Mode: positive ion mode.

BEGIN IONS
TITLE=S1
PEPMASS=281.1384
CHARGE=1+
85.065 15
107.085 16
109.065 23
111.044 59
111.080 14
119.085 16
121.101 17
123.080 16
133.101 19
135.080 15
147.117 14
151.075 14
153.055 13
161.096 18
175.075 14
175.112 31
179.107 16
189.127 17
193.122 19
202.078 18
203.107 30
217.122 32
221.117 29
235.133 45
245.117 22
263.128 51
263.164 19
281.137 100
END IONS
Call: Ion C15H21O5+, likely [M+H]+ of C15H20O5; structure open. (p = 0.84). Observed at 5.3 min.
Chance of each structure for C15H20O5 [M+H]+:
14% C=C1C(=O)OC2C1CCC(C)C1(CCC(=O)O1)C2(C)O
86% not listed
Fragment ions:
85.065 = C5H9O+ loss of C10H12O4
107.085 = C8H11+ loss of C7H10O5
109.065 = C7H9O+ loss of C8H12O4
111.044 = C6H7O2+ loss of C9H14O3
111.080 = C7H11O+ loss of C8H10O4
119.085 = C9H11+ loss of C6H10O5
133.101 = C10H13+ loss of C5H8O5
135.080 = C9H11O+ loss of C6H10O4
147.117 = C11H15+ loss of C4H6O5
151.075 = C9H11O2+ loss of C6H10O3
153.055 = C8H9O3+ loss of C7H12O2
161.096 = C11H13O+ loss of C4H8O4
175.075 = C11H11O2+ loss of C4H10O3
175.112 = C12H15O+ loss of C3H6O4
179.107 = C11H15O2+ loss of C4H6O3
189.127 = C13H17O+ loss of C2H4O4
193.122 = C12H17O2+ loss of C3H4O3
203.107 = C13H15O2+ loss of C2H6O3
217.122 = C14H17O2+ loss of CH2O2 + H2O
221.117 = C13H17O3+ loss of C2H4O2
235.133 = C14H19O3+ loss of CH2O2
245.117 = C15H17O3+ loss of 2 H2O
263.128 = C15H19O4+ loss of H2O
281.137 = C15H21O5+ precursor

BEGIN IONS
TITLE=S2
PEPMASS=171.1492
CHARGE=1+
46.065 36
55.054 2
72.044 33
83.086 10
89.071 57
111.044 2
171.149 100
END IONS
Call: C9H18N2O, seen as [M+H]+; assigned to 3-Cyclohexyl-1,1-dimethylurea, CN(C)C(=O)NC1CCCCC1. (p = 0.92). Observed at 5.3 min.
Chance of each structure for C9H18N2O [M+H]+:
92% 3-Cyclohexyl-1,1-dimethylurea, CN(C)C(=O)NC1CCCCC1
8% not listed
Fragment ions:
46.065 = C2H8N+ loss of C7H11NO
72.044 = C3H6NO+ loss of C6H13N
83.086 = C6H11+ loss of C3H8N2O
89.071 = C3H9N2O+ loss of C6H10
171.149 = C9H19N2O+ precursor

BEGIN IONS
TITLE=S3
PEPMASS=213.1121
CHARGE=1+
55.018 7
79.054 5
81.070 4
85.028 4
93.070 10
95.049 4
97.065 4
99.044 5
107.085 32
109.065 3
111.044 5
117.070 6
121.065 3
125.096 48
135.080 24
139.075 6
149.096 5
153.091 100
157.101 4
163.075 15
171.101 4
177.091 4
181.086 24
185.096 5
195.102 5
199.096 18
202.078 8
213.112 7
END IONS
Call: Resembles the [M+H]+ spectrum of Papyracillic acid A (C=C1C(C)C(C)(O)OC12OC(=O)C=C2OC, m/z 227.0914); the precursor differs by +H2 -O. That gives C11H16O4 ([M+H]+). The formula is firmer than the structure. Observed at 5.3 min.
Fragment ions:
55.018 = C3H3O+ loss of C8H14O3
79.054 = C6H7+ loss of C5H10O4
81.070 = C6H9+ loss of C5H8O4
85.028 = C4H5O2+ loss of C7H12O2
93.070 = C7H9+ loss of C4H8O4
95.049 = C6H7O+ loss of C5H10O3
97.065 = C6H9O+ loss of C5H8O3
99.044 = C5H7O2+ loss of C6H10O2
107.085 = C8H11+ loss of C3H6O4
109.065 = C7H9O+ loss of C4H8O3
111.044 = C6H7O2+ loss of C5H10O2
121.065 = C8H9O+ loss of C3H8O3
125.096 = C8H13O+ loss of C3H4O3
135.080 = C9H11O+ loss of C2H6O3
139.075 = C8H11O2+ loss of C3H6O2
149.096 = C10H13O+ loss of CH2O2 + H2O
153.091 = C9H13O2+ loss of C2H4O2
163.075 = C10H11O2+ loss of CH6O2
177.091 = C11H13O2+ loss of 2 H2O
181.086 = C10H13O3+ loss of CH4O
195.102 = C11H15O3+ loss of H2O
213.112 = C11H17O4+ precursor

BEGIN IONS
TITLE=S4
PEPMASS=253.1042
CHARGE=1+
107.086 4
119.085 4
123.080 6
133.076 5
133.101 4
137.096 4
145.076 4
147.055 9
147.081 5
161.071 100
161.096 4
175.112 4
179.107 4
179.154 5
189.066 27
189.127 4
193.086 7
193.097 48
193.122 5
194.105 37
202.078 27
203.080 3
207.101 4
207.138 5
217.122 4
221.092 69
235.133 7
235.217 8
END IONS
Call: No confident match or formula. Observed at 5.3 min.

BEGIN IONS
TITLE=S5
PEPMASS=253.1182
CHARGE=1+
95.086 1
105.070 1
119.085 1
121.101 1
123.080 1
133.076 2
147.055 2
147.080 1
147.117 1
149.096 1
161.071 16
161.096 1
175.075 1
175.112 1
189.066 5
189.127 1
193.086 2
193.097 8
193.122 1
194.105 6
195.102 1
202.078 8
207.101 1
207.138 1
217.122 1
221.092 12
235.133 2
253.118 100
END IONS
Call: Ion C12H17N2O4+, likely [M+H]+ of C12H16N2O4; structure open. (p = 0.96). Observed at 5.3 min.
Chance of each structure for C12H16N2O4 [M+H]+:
11% methyl 3-[5-(3-methoxy-3-oxopropyl)pyrazin-2-yl]propanoate, COC(=O)CCc1cnc(CCC(=O)OC)cn1
89% not listed
Fragment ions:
95.086 = C7H11+ loss of C5H6N2O4
105.070 = C8H9+ loss of C4H8N2O4
119.085 = C9H11+ loss of C3H6N2O4
133.076 = C8H9N2+ loss of C4H8O4
147.055 = C8H7N2O+ loss of C4H10O3
147.080 = C10H11O+ loss of C2H6N2O3
147.117 = C11H15+ loss of CH2N2O4
149.096 = C10H13O+ loss of C2H4N2O3
161.071 = C9H9N2O+ loss of C3H8O3
161.096 = C11H13O+ loss of CH4N2O3
175.075 = C11H11O2+ loss of CH6N2O2
189.066 = C10H9N2O2+ loss of C2H8O2
193.086 = C11H13O3+ loss of CH4N2O
193.097 = C10H13N2O2+ loss of C2H4O2
194.105 = C10H14N2O2+•
221.092 = C11H13N2O3+ loss of CH4O
253.118 = C12H17N2O4+ precursor

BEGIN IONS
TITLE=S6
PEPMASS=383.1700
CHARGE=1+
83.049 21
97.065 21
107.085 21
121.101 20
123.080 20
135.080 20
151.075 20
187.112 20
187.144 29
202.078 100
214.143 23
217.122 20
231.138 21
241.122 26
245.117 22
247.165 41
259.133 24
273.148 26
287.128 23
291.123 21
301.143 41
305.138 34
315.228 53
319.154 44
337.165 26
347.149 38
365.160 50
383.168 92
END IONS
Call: Ion C19H27O8+, likely [M+H]+ of C19H26O8; structure open. (p = 0.92). Observed at 5.3 min.
Fragment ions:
83.049 = C5H7O+
97.065 = C6H9O+
107.085 = C8H11+
135.080 = C9H11O+
151.075 = C9H11O2+
187.112 = C13H15O+ loss of C6H12O7
217.122 = C14H17O2+ loss of C5H10O6
231.138 = C15H19O2+ loss of C4H8O6
241.122 = C16H17O2+ loss of C3H10O6
245.117 = C15H17O3+ loss of C4H10O5
259.133 = C16H19O3+ loss of C3H8O5
273.148 = C17H21O3+ loss of C2H6O5
287.128 = C17H19O4+ loss of C2H8O4
291.123 = C16H19O5+ loss of C3H8O3
301.143 = C18H21O4+ loss of CH6O4
305.138 = C17H21O5+ loss of C2H6O3
319.154 = C18H23O5+ loss of CH2O2 + H2O
337.165 = C18H25O6+ loss of CH2O2
347.149 = C19H23O6+ loss of 2 H2O
365.160 = C19H25O7+ loss of H2O
383.168 = C19H27O8+ precursor

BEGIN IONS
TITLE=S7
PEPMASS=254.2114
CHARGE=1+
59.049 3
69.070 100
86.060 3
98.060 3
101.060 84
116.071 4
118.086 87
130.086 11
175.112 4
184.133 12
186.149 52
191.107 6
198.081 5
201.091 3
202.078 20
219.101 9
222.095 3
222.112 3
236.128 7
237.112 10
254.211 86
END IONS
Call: Composition C15H28NO2+; not identified further. (p = 1.00). Observed at 5.3 min.
Fragment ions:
69.070 = C5H9+ loss of C10H19NO2
101.060 = C5H9O2+ loss of C10H19N
118.086 = C5H12NO2+ loss of C10H16
130.086 = C6H12NO2+ loss of C9H16
184.133 = C10H18NO2+ loss of C5H10
186.149 = C10H20NO2+ loss of C5H8
254.211 = C15H28NO2+ precursor

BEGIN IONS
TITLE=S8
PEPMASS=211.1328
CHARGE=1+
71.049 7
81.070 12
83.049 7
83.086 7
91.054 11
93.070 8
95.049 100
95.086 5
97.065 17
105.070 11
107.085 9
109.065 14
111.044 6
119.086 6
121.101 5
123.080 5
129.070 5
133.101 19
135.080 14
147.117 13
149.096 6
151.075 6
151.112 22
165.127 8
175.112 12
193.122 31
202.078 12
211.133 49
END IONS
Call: Ion C12H19O3+, likely [M+H]+ of C12H18O3; structure open. (p = 0.75). Observed at 5.3 min.
Fragment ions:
71.049 = C4H7O+ loss of C8H12O2
81.070 = C6H9+ loss of C6H10O3
83.049 = C5H7O+ loss of C7H12O2
83.086 = C6H11+ loss of C6H8O3
91.054 = C7H7+ loss of C5H12O3
93.070 = C7H9+ loss of C5H10O3
95.049 = C6H7O+ loss of C6H12O2
95.086 = C7H11+ loss of C5H8O3
97.065 = C6H9O+ loss of C6H10O2
105.070 = C8H9+ loss of C4H10O3
107.085 = C8H11+ loss of C4H8O3
109.065 = C7H9O+ loss of C5H10O2
111.044 = C6H7O2+ loss of C6H12O
119.086 = C9H11+ loss of C3H8O3
129.070 = C10H9+ loss of C2H10O3
133.101 = C10H13+ loss of C2H6O3
135.080 = C9H11O+ loss of C3H8O2
147.117 = C11H15+ loss of CH2O2 + H2O
149.096 = C10H13O+ loss of C2H6O2
151.075 = C9H11O2+ loss of C3H8O
151.112 = C10H15O+ loss of C2H4O2
165.127 = C11H17O+ loss of CH2O2
175.112 = C12H15O+ loss of 2 H2O
193.122 = C12H17O2+ loss of H2O
211.133 = C12H19O3+ precursor

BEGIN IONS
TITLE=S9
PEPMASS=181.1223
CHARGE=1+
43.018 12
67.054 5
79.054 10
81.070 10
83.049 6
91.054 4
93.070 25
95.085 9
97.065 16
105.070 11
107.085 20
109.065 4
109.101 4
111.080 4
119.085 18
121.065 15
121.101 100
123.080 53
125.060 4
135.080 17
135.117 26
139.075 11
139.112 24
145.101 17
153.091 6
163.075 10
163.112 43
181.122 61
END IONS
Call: Composition C11H17O2+; not identified further. (p = 1.00). Observed at 5.3 min.
Fragment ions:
43.018 = C2H3O+ loss of C9H14O
67.054 = C5H7+ loss of C6H10O2
79.054 = C6H7+ loss of C5H10O2
81.070 = C6H9+ loss of C5H8O2
83.049 = C5H7O+ loss of C6H10O
91.054 = C7H7+ loss of C4H10O2
93.070 = C7H9+ loss of C4H8O2
95.085 = C7H11+ loss of C4H6O2
97.065 = C6H9O+ loss of C5H8O
105.070 = C8H9+ loss of C3H8O2
107.085 = C8H11+ loss of C3H6O2
109.065 = C7H9O+ loss of C4H8O
109.101 = C8H13+ loss of C3H4O2
111.080 = C7H11O+ loss of C4H6O
119.085 = C9H11+ loss of C2H6O2
121.065 = C8H9O+ loss of C3H8O
125.060 = C7H9O2+ loss of C4H8
135.080 = C9H11O+ loss of C2H6O
135.117 = C10H15+ loss of CH2O2
139.075 = C8H11O2+ loss of C3H6
139.112 = C9H15O+ loss of C2H2O
145.101 = C11H13+ loss of 2 H2O
153.091 = C9H13O2+ loss of C2H4
163.112 = C11H15O+ loss of H2O
181.122 = C11H17O2+ precursor

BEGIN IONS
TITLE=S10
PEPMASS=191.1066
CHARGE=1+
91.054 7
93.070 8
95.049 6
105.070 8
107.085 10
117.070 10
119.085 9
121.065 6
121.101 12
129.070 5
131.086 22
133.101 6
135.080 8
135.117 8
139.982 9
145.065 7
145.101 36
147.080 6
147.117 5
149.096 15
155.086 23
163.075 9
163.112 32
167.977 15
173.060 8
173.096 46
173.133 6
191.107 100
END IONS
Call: Composition C12H15O2+; not identified further. (p = 1.00). Observed at 5.3 min.
Fragment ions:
91.054 = C7H7+ loss of C5H8O2
93.070 = C7H9+ loss of C5H6O2
95.049 = C6H7O+ loss of C6H8O
105.070 = C8H9+ loss of C4H6O2
107.085 = C8H11+ loss of C4H4O2
117.070 = C9H9+ loss of C3H6O2
119.085 = C9H11+ loss of C3H4O2
121.065 = C8H9O+ loss of C4H6O
129.070 = C10H9+ loss of C2H6O2
131.086 = C10H11+ loss of C2H4O2
133.101 = C10H13+ loss of C2H2O2
135.080 = C9H11O+ loss of C3H4O
135.117 = C10H15+ loss of C2O2
145.065 = C10H9O+ loss of C2H6O
145.101 = C11H13+ loss of CH2O2
147.080 = C10H11O+ loss of C2H4O
147.117 = C11H15+ loss of CO2
149.096 = C10H13O+ loss of C2H2O
155.086 = C12H11+ loss of 2 H2O
163.075 = C10H11O2+ loss of C2H4
163.112 = C11H15O+ loss of CO
173.096 = C12H13O+ loss of H2O
191.107 = C12H15O2+ precursor

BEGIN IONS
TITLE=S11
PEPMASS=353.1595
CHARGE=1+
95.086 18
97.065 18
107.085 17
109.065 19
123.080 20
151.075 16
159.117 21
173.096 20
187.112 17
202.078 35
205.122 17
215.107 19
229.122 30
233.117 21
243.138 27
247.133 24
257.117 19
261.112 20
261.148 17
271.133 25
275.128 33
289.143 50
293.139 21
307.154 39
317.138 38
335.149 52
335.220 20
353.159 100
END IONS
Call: Ion C18H25O7+, likely [M+H]+ of C18H24O7; structure open. (p = 0.84). Observed at 5.4 min.
Fragment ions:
95.086 = C7H11+
97.065 = C6H9O+
107.085 = C8H11+
109.065 = C7H9O+
151.075 = C9H11O2+
159.117 = C12H15+ loss of C6H10O7
173.096 = C12H13O+ loss of C6H12O6
187.112 = C13H15O+ loss of C5H10O6
205.122 = C13H17O2+ loss of C5H8O5
215.107 = C14H15O2+ loss of C4H10O5
229.122 = C15H17O2+ loss of C3H8O5
233.117 = C14H17O3+ loss of C4H8O4
243.138 = C16H19O2+ loss of C2H6O5
247.133 = C15H19O3+ loss of C3H6O4
257.117 = C16H17O3+ loss of C2H8O4
261.112 = C15H17O4+ loss of C3H8O3
261.148 = C16H21O3+ loss of C2H4O4
271.133 = C17H19O3+ loss of CH6O4
275.128 = C16H19O4+ loss of C2H6O3
289.143 = C17H21O4+ loss of CH2O2 + H2O
293.139 = C16H21O5+ loss of C2H4O2
307.154 = C17H23O5+ loss of CH2O2
317.138 = C18H21O5+ loss of 2 H2O
335.149 = C18H23O6+ loss of H2O
353.159 = C18H25O7+ precursor

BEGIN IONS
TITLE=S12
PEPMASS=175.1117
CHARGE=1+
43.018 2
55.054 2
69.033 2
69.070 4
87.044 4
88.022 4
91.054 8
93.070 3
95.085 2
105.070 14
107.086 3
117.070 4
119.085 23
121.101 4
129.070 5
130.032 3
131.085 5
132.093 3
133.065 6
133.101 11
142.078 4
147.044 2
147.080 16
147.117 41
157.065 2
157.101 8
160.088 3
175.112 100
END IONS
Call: Composition C12H15O+; not identified further. (p = 1.00). Observed at 5.4 min.
Fragment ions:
43.018 = C2H3O+ loss of C10H12
55.054 = C4H7+ loss of C8H8O
69.033 = C4H5O+ loss of C8H10
69.070 = C5H9+ loss of C7H6O
91.054 = C7H7+ loss of C5H8O
93.070 = C7H9+ loss of C5H6O
95.085 = C7H11+ loss of C5H4O
105.070 = C8H9+ loss of C4H6O
107.086 = C8H11+ loss of C4H4O
117.070 = C9H9+ loss of C3H6O
119.085 = C9H11+ loss of C3H4O
129.070 = C10H9+ loss of C2H6O
131.085 = C10H11+ loss of C2H4O
133.065 = C9H9O+ loss of C3H6
133.101 = C10H13+ loss of C2H2O
147.080 = C10H11O+ loss of C2H4
147.117 = C11H15+ loss of CO
157.101 = C12H13+ loss of H2O
175.112 = C12H15O+ precursor

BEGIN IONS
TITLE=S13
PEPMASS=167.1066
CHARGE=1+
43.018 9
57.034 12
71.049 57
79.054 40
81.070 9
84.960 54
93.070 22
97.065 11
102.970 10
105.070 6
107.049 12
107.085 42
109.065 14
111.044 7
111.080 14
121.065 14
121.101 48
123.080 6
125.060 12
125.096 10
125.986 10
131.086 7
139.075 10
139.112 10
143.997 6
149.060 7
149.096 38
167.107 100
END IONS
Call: Composition C10H15O2+; not identified further. (p = 1.00). Observed at 5.4 min.
Fragment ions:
43.018 = C2H3O+ loss of C8H12O
57.034 = C3H5O+ loss of C7H10O
71.049 = C4H7O+ loss of C6H8O
79.054 = C6H7+ loss of C4H8O2
81.070 = C6H9+ loss of C4H6O2
93.070 = C7H9+ loss of C3H6O2
97.065 = C6H9O+ loss of C4H6O
105.070 = C8H9+ loss of C2H6O2
107.049 = C7H7O+ loss of C3H8O
107.085 = C8H11+ loss of C2H4O2
109.065 = C7H9O+ loss of C3H6O
111.044 = C6H7O2+ loss of C4H8
111.080 = C7H11O+ loss of C3H4O
121.065 = C8H9O+ loss of C2H6O
125.060 = C7H9O2+ loss of C3H6
125.096 = C8H13O+ loss of C2H2O
131.086 = C10H11+ loss of 2 H2O
139.075 = C8H11O2+ loss of C2H4
139.112 = C9H15O+ loss of CO
149.096 = C10H13O+ loss of H2O
167.107 = C10H15O2+ precursor

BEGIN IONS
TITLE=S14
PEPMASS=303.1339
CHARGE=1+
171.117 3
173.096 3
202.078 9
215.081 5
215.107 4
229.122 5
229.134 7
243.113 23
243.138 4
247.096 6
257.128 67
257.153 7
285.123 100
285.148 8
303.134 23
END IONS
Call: Ion C16H19N2O4+, likely [M+H]+ of C16H18N2O4; structure open. (p = 0.84). Observed at 5.4 min.
Chance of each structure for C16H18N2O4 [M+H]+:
8% C=CC1=C(C)C(=CC2=C(C)C(CCC(=O)O)C(=O)N2)NC1=O
3% CCC1=C(C)C(=O)NC1=CC1=NC(=O)C(CCC(=O)O)=C1C (in silico)
89% not listed
Fragment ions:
215.081 = C12H11N2O2+ loss of C4H8O2
215.107 = C14H15O2+ loss of C2H4N2O2
229.122 = C15H17O2+ loss of CH2N2O2
229.134 = C14H17N2O+ loss of C2H2O3
243.113 = C14H15N2O2+ loss of C2H4O2
247.096 = C14H15O4+ loss of C2H4N2
257.128 = C15H17N2O2+ loss of CH2O2
285.123 = C16H17N2O3+ loss of H2O
303.134 = C16H19N2O4+ precursor

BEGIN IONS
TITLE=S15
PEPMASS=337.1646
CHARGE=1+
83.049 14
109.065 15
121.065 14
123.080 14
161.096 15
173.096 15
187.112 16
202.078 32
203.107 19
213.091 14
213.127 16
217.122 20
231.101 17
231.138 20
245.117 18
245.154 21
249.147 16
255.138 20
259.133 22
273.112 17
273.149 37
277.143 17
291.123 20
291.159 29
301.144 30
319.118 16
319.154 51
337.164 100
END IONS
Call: Ion C18H25O6+, likely [M+H]+ of C18H24O6; structure open. (p = 0.92). Observed at 5.4 min.
Fragment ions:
83.049 = C5H7O+
109.065 = C7H9O+
121.065 = C8H9O+
161.096 = C11H13O+ loss of C7H12O5
173.096 = C12H13O+ loss of C6H12O5
187.112 = C13H15O+ loss of C5H10O5
203.107 = C13H15O2+ loss of C5H10O4
213.127 = C15H17O+ loss of C3H8O5
217.122 = C14H17O2+ loss of C4H8O4
231.101 = C14H15O3+ loss of C4H10O3
231.138 = C15H19O2+ loss of C3H6O4
245.117 = C15H17O3+ loss of C3H8O3
245.154 = C16H21O2+ loss of C2H4O4
255.138 = C17H19O2+ loss of CH6O4
259.133 = C16H19O3+ loss of C2H6O3
273.112 = C16H17O4+ loss of C2H8O2
273.149 = C17H21O3+ loss of CH2O2 + H2O
277.143 = C16H21O4+ loss of C2H4O2
291.123 = C16H19O5+ loss of C2H6O
291.159 = C17H23O4+ loss of CH2O2
301.144 = C18H21O4+ loss of 2 H2O
319.154 = C18H23O5+ loss of H2O
337.164 = C18H25O6+ precursor

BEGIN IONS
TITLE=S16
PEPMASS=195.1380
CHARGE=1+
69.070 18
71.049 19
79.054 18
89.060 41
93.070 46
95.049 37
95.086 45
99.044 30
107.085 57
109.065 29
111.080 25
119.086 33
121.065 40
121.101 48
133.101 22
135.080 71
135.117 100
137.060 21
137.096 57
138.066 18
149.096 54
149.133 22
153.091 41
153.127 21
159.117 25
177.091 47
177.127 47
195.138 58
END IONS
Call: Composition C12H19O2+; not identified further. (p = 1.00). Observed at 5.4 min.
Fragment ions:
69.070 = C5H9+ loss of C7H10O2
71.049 = C4H7O+ loss of C8H12O
79.054 = C6H7+ loss of C6H12O2
93.070 = C7H9+ loss of C5H10O2
95.049 = C6H7O+ loss of C6H12O
95.086 = C7H11+ loss of C5H8O2
99.044 = C5H7O2+ loss of C7H12
107.085 = C8H11+ loss of C4H8O2
109.065 = C7H9O+ loss of C5H10O
111.080 = C7H11O+ loss of C5H8O
119.086 = C9H11+ loss of C3H8O2
121.065 = C8H9O+ loss of C4H10O
133.101 = C10H13+ loss of C2H6O2
135.080 = C9H11O+ loss of C3H8O
135.117 = C10H15+ loss of C2H4O2
137.060 = C8H9O2+ loss of C4H10
149.096 = C10H13O+ loss of C2H6O
149.133 = C11H17+ loss of CH2O2
153.091 = C9H13O2+ loss of C3H6
153.127 = C10H17O+ loss of C2H2O
159.117 = C12H15+ loss of 2 H2O
177.127 = C12H17O+ loss of H2O
195.138 = C12H19O2+ precursor

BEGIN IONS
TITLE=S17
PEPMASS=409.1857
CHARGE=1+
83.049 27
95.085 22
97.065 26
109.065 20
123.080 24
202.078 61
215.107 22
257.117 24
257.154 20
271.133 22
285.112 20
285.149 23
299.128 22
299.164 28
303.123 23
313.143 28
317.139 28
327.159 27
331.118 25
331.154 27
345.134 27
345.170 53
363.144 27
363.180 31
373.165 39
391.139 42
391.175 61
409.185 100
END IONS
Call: Ion C21H29O8+, likely [M+H]+ of C21H28O8; structure open. (p = 0.91). Observed at 5.5 min.
Chance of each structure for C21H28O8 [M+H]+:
11% COC1=C(C)C2(O)CC(=O)OC3CC4C(C)C(O)C(O)C(=O)C4(C)C(C1=O)C32C (in silico)
6% COC(C)=C1CC2(OC1=O)C1OC1C1(O)C3C(=O)OC(C3C(C)C)C(OC)C21C
3% COC1=C(C)C2(O)CC(=O)OC3C(O)C4C(C)CC(O)C(=O)C4(C)C(C1=O)C32C (in silico)
80% not listed
Fragment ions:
83.049 = C5H7O+
95.085 = C7H11+
97.065 = C6H9O+
109.065 = C7H9O+
215.107 = C14H15O2+ loss of C7H14O6
257.117 = C16H17O3+ loss of C5H12O5
257.154 = C17H21O2+ loss of C4H8O6
271.133 = C17H19O3+ loss of C4H10O5
285.149 = C18H21O3+ loss of C3H8O5
299.128 = C18H19O4+ loss of C3H10O4
299.164 = C19H23O3+ loss of C2H6O5
303.123 = C17H19O5+ loss of C4H10O3
313.143 = C19H21O4+ loss of C2H8O4
317.139 = C18H21O5+ loss of C3H8O3
327.159 = C20H23O4+ loss of CH6O4
331.118 = C18H19O6+ loss of C3H10O2
331.154 = C19H23O5+ loss of C2H6O3
345.134 = C19H21O6+ loss of C2H8O2
345.170 = C20H25O5+ loss of CH2O2 + H2O
363.144 = C19H23O7+ loss of C2H6O
363.180 = C20H27O6+ loss of CH2O2
373.165 = C21H25O6+ loss of 2 H2O
391.175 = C21H27O7+ loss of H2O
409.185 = C21H29O8+ precursor

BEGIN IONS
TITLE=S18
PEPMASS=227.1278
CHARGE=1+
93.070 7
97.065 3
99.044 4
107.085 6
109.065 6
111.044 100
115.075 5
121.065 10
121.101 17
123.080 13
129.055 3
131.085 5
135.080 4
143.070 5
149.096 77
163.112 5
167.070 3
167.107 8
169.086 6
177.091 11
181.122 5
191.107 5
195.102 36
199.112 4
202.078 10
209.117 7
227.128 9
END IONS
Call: Ion C12H19O4+, likely [M+H]+ of C12H18O4; structure open. (p = 0.88). Observed at 5.5 min.
Fragment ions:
93.070 = C7H9+ loss of C5H10O4
107.085 = C8H11+ loss of C4H8O4
109.065 = C7H9O+ loss of C5H10O3
111.044 = C6H7O2+ loss of C6H12O2
115.075 = C6H11O2+ loss of C6H8O2
121.065 = C8H9O+ loss of C4H10O3
131.085 = C10H11+ loss of C2H8O4
135.080 = C9H11O+ loss of C3H8O3
143.070 = C7H11O3+ loss of C5H8O
149.096 = C10H13O+ loss of C2H6O3
163.112 = C11H15O+ loss of CH2O2 + H2O
167.107 = C10H15O2+ loss of C2H4O2
169.086 = C9H13O3+ loss of C3H6O
177.091 = C11H13O2+ loss of CH6O2
181.122 = C11H17O2+ loss of CH2O2
191.107 = C12H15O2+ loss of 2 H2O
195.102 = C11H15O3+ loss of CH4O
209.117 = C12H17O3+ loss of H2O
227.128 = C12H19O4+ precursor

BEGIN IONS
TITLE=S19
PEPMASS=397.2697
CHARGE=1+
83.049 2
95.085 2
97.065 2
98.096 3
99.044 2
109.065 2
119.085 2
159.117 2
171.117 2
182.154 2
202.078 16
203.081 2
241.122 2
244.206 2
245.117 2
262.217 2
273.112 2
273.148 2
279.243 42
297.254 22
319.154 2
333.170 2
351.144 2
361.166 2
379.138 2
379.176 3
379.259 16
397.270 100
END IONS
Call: Ion C21H37N2O5+, likely [M+H]+ of C21H36N2O5; structure open. (p = 0.81). Observed at 5.6 min.
Fragment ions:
83.049 = C5H7O+
95.085 = C7H11+
97.065 = C6H9O+
98.096 = C6H12N+
109.065 = C7H9O+
119.085 = C9H11+
182.154 = C11H20NO+
244.206 = C17H26N+ loss of C4H11NO5
262.217 = C17H28NO+ loss of C4H9NO4
279.243 = C17H31N2O+ loss of C4H6O4
297.254 = C17H33N2O2+ loss of C4H4O3
379.259 = C21H35N2O4+ loss of H2O
397.270 = C21H37N2O5+ precursor

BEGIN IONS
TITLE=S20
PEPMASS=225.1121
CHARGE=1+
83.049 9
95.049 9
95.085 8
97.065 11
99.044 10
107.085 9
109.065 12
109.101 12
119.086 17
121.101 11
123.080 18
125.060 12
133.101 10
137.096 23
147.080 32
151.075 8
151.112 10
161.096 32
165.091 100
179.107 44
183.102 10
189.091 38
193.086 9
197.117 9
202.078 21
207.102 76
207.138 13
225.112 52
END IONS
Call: Unassigned. Observed at 5.6 min.

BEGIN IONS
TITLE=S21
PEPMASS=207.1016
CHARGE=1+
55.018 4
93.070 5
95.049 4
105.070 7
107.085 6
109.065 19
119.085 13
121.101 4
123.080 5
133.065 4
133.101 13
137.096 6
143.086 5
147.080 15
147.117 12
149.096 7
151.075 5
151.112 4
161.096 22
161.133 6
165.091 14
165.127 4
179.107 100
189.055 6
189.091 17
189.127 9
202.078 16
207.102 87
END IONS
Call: Composition C12H15O3+; not identified further. (p = 1.00). Observed at 5.6 min.
Fragment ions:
93.070 = C7H9+ loss of C5H6O3
95.049 = C6H7O+ loss of C6H8O2
105.070 = C8H9+ loss of C4H6O3
107.085 = C8H11+ loss of C4H4O3
109.065 = C7H9O+ loss of C5H6O2
119.085 = C9H11+ loss of C3H4O3
133.101 = C10H13+ loss of C2H2O3
143.086 = C11H11+ loss of CH2O2 + H2O
147.080 = C10H11O+ loss of C2H4O2
149.096 = C10H13O+ loss of C2H2O2
151.075 = C9H11O2+ loss of C3H4O
151.112 = C10H15O+ loss of C2O2
161.096 = C11H13O+ loss of CH2O2
165.091 = C10H13O2+ loss of C2H2O
179.107 = C11H15O2+ loss of CO
189.091 = C12H13O2+ loss of H2O
207.102 = C12H15O3+ precursor

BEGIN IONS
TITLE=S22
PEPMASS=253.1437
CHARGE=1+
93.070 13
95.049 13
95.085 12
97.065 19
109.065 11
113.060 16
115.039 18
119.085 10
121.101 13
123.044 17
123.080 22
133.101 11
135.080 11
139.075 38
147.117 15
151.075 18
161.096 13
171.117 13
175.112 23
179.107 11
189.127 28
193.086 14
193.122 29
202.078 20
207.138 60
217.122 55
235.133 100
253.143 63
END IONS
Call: Ion C14H21O4+, likely [M+H]+ of C14H20O4; structure open. (p = 0.95). Observed at 5.6 min.
Fragment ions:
93.070 = C7H9+ loss of C7H12O4
95.049 = C6H7O+ loss of C8H14O3
95.085 = C7H11+ loss of C7H10O4
97.065 = C6H9O+ loss of C8H12O3
109.065 = C7H9O+ loss of C7H12O3
113.060 = C6H9O2+ loss of C8H12O2
115.039 = C5H7O3+ loss of C9H14O
119.085 = C9H11+ loss of C5H10O4
123.044 = C7H7O2+ loss of C7H14O2
133.101 = C10H13+ loss of C4H8O4
135.080 = C9H11O+ loss of C5H10O3
139.075 = C8H11O2+ loss of C6H10O2
147.117 = C11H15+ loss of C3H6O4
151.075 = C9H11O2+ loss of C5H10O2
161.096 = C11H13O+ loss of C3H8O3
171.117 = C13H15+ loss of CH6O4
175.112 = C12H15O+ loss of C2H6O3
179.107 = C11H15O2+ loss of C3H6O2
189.127 = C13H17O+ loss of CH2O2 + H2O
193.086 = C11H13O3+ loss of C3H8O
193.122 = C12H17O2+ loss of C2H4O2
207.138 = C13H19O2+ loss of CH2O2
217.122 = C14H17O2+ loss of 2 H2O
235.133 = C14H19O3+ loss of H2O
253.143 = C14H21O4+ precursor

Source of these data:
Mass spectrometer: Orbitrap Exploris 120
Preparation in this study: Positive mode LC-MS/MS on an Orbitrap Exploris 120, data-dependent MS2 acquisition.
Sample metadata: material: algal extract mixed with marine dissolved organic matter; method: positive mode, MS2, Orbitrap Exploris 120
Dataset: DOM Interlab LCMS Study - Lab 19
